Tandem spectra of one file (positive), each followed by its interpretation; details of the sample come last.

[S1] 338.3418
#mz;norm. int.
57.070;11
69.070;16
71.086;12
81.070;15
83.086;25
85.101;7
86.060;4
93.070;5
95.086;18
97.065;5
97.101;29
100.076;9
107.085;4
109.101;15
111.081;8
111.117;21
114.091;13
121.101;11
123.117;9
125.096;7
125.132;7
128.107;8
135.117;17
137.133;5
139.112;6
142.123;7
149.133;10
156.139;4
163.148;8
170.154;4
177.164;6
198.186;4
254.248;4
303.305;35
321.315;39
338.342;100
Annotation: FA 22:1 amide, C22H43NO, [M+H]+ (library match). (fatty acid amide).
Peaks: m/z 57.070 C4H9+; m/z 69.070 C5H9+; m/z 71.086 C5H11+; m/z 81.070 C6H9+; m/z 83.086 C6H11+; m/z 85.101 C6H13+; m/z 86.060 C4H8NO+; m/z 93.070 C7H9+; m/z 95.086 C7H11+; m/z 97.065 C6H9O+; m/z 97.101 C7H13+; m/z 100.076 C5H10NO+; m/z 107.085 C8H11+; m/z 109.101 C8H13+; m/z 111.081 C7H11O+; m/z 111.117 C8H15+; m/z 114.091 C6H12NO+; m/z 121.101 C9H13+; m/z 123.117 C9H15+; m/z 125.096 C8H13O+; m/z 125.132 C9H17+; m/z 128.107 C7H14NO+; m/z 135.117 C10H15+; m/z 137.133 C10H17+; m/z 139.112 C9H15O+; m/z 142.123 C8H16NO+; m/z 149.133 C11H17+; m/z 156.139 C9H18NO+; m/z 163.148 C12H19+; m/z 170.154 C10H20NO+; m/z 177.164 C13H21+; m/z 198.186 C12H24NO+; m/z 303.305 C22H39+; m/z 321.315 C22H41O+; m/z 338.342 C22H44NO+ precursor

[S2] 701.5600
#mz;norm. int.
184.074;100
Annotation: Lipid SM 34:2;O2 (C39H77N2O6P, [M+H]+); chains and positions are not fixed. Confidence 0.99.
Peaks: m/z 184.074 C5H15NO4P+

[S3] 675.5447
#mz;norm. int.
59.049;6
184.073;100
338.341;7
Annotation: Level 3: SM 32:1;O2 | C37H75N2O6P | [M+H]+.
Peaks: m/z 59.049 C3H7O+; m/z 184.073 C5H15NO4P+; m/z 338.341 C22H44NO+

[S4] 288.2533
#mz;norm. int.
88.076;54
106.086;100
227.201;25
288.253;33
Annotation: Lauryl diethanolamide, C16H33NO3, [M+H]+, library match (level 2). SMILES CCCCCCCCCCCC(=O)N(CCO)CCO The spectrum does not place double bonds or branches. Compound class: Fatty Acyls.
Peaks: m/z 88.076 C4H10NO+; m/z 106.086 C4H12NO2+; m/z 227.201 C14H27O2+; m/z 288.253 C16H34NO3+ precursor

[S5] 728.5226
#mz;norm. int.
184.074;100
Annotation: Level 3: PC 32:3 | C40H74NO8P | [M+H]+.
Peaks: m/z 184.074 C5H15NO4P+

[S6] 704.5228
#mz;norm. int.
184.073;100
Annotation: Lipid PC 30:1 (C38H74NO8P, [M+H]+); chains and positions are not fixed. Confidence 0.98.
Peaks: m/z 184.073 C5H15NO4P+

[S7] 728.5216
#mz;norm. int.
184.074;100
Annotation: [M+H]+ of PC 32:3, C40H74NO8P (rule-based lipid annotation).
Peaks: m/z 184.074 C5H15NO4P+

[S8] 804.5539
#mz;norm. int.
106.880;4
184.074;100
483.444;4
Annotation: PC 38:7, C46H78NO8P, [M+H]+; phosphatidylcholine by its class-specific fragments. Sum composition; the individual chains are not resolved.
Peaks: m/z 184.074 C5H15NO4P+

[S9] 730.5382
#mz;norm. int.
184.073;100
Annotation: Composition C40H77NO8P+; not identified further. Class: Glycerophospholipids. Confidence 0.99.
Peaks: m/z 184.073 C5H15NO4P+

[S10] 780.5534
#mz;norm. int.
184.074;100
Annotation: Level 3: PC 36:5 | C44H78NO8P | [M+H]+.
Peaks: m/z 184.074 C5H15NO4P+

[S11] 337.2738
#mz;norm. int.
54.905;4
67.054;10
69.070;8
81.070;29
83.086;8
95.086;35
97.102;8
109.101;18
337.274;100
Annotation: Composition C21H37O3+; not identified further. Confidence 0.99.
Peaks: m/z 67.054 C5H7+; m/z 69.070 C5H9+; m/z 81.070 C6H9+; m/z 83.086 C6H11+; m/z 95.086 C7H11+; m/z 97.102 C7H13+; m/z 109.101 C8H13+; m/z 337.274 C21H37O3+ precursor

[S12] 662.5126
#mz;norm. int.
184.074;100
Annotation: [M+H]+ of PC O-28:1, C36H72NO7P (rule-based lipid annotation).
Peaks: m/z 184.074 C5H15NO4P+

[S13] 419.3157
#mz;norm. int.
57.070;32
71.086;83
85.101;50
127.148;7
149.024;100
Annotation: Precursor ion composition C26H43O4+; no structure assigned.
Peaks: m/z 57.070 C4H9+; m/z 71.086 C5H11+; m/z 85.101 C6H13+; m/z 127.148 C9H19+; m/z 149.024 C8H5O3+

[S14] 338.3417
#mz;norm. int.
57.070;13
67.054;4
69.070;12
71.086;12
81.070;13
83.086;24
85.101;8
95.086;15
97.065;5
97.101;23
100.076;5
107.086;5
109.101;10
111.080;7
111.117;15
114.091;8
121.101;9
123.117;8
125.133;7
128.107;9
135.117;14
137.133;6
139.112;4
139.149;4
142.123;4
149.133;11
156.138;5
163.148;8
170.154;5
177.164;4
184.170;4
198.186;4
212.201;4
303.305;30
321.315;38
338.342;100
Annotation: C22H43NO, seen as [M+H]+: FA 22:1 amide. (fatty acid amide).
Peaks: m/z 57.070 C4H9+; m/z 67.054 C5H7+; m/z 69.070 C5H9+; m/z 71.086 C5H11+; m/z 81.070 C6H9+; m/z 83.086 C6H11+; m/z 85.101 C6H13+; m/z 95.086 C7H11+; m/z 97.065 C6H9O+; m/z 97.101 C7H13+; m/z 100.076 C5H10NO+; m/z 107.086 C8H11+; m/z 109.101 C8H13+; m/z 111.080 C7H11O+; m/z 111.117 C8H15+; m/z 114.091 C6H12NO+; m/z 121.101 C9H13+; m/z 123.117 C9H15+; m/z 125.133 C9H17+; m/z 128.107 C7H14NO+; m/z 135.117 C10H15+; m/z 137.133 C10H17+; m/z 139.112 C9H15O+; m/z 142.123 C8H16NO+; m/z 149.133 C11H17+; m/z 156.138 C9H18NO+; m/z 163.148 C12H19+; m/z 170.154 C10H20NO+; m/z 177.164 C13H21+; m/z 184.170 C11H22NO+; m/z 198.186 C12H24NO+; m/z 212.201 C13H26NO+; m/z 303.305 C22H39+; m/z 321.315 C22H41O+; m/z 338.342 C22H44NO+ precursor

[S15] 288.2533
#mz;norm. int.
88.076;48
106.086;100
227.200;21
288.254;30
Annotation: Neutral formula C16H33NO3 ([M+H]+); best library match Lauryl diethanolamide, SMILES CCCCCCCCCCCC(=O)N(CCO)CCO. The spectrum does not place double bonds or branches. Compound class: Lipids and lipid-like molecules > Fatty Acyls.
Peaks: m/z 88.076 C4H10NO+; m/z 106.086 C4H12NO2+; m/z 227.200 C14H27O2+; m/z 288.254 C16H34NO3+ precursor

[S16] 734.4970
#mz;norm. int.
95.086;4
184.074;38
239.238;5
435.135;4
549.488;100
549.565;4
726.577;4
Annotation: Level 3: PS 32:1 | C38H72NO10P | [M+H]+.
Peaks: m/z 95.086 C7H11+; m/z 239.238 C16H31O+; m/z 549.488 C35H65O4+

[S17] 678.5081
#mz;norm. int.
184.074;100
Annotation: C36H73NO8P+; most likely C36H72NO8P as [M+H]+. No structure assigned. Class: Glycerophospholipids. Confidence 1.00.
Peaks: m/z 184.074 C5H15NO4P+

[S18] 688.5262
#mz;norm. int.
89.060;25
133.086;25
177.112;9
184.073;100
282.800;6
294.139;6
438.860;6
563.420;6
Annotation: Level 3: PC O-30:2 | C38H74NO7P | [M+H]+.
Peaks: m/z 184.073 C5H15NO4P+

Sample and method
Sample origin: Homo sapiens
Mass spectrometer: Thermo Q Exactive Orbitrap
Preparation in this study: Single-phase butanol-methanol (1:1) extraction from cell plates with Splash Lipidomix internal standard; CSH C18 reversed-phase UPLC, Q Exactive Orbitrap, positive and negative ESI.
Method: positive polarity, reversed-phase C18
Material: LNCaP AI cells
Strain: LNCaP AI
Extract: butanol-methanol (1:1)
Run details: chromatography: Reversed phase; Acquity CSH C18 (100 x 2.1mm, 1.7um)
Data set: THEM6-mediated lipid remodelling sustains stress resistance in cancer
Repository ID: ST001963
